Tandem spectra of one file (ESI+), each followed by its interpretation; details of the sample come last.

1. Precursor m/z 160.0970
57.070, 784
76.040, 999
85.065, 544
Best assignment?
Likely formula C7H13NO3 ([M+H]+, ion C7H14NO3+). Retention 1.4 min.
Annotated peaks: 85.065 C5H9O+; 76.040 C2H6NO2+; 57.070 C4H9+
Ranked candidates for C7H13NO3 [M+H]+: Gly-C5:0, CCCCC(=O)NCC(=O)O, p=0.18; Isovalerylglycine, CC(C)CC(=O)NCC(=O)O, p=0.08; other, p=0.74

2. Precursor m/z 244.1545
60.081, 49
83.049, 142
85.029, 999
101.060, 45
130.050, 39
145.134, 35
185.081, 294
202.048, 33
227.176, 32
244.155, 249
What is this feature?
Ion formula C12H22NO4+; adduct and structure open. Likely class: Fatty Acyls. Retention 1.4 min.
Annotated peaks: 244.155 C12H22NO4+ precursor; 185.081 C9H13O4+; 101.060 C5H9O2+; 85.029 C4H5O2+; 83.049 C5H7O+; 60.081 C3H10N+

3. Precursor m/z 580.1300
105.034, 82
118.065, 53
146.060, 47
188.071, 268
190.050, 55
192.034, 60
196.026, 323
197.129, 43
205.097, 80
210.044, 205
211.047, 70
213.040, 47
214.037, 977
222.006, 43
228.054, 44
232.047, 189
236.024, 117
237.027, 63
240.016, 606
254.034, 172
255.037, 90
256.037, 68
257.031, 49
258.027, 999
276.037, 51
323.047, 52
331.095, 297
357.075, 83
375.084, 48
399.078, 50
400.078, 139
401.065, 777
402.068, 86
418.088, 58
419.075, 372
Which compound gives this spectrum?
No confident match or formula. Retention 1.4 min.

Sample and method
Organism: Homo sapiens
Mass spectrometer: Q Exactive
Study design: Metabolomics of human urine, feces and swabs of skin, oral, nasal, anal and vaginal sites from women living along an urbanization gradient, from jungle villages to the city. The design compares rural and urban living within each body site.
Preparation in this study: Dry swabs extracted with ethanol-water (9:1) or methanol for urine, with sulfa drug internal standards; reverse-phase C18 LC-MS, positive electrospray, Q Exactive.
Material: urine
Method: C18 positive ESI, Q Exactive
Clinical group: healthy
Extract: methanol
Study: Amerindians UrbanizationGradient
Tags: feces, urine, skin, urban
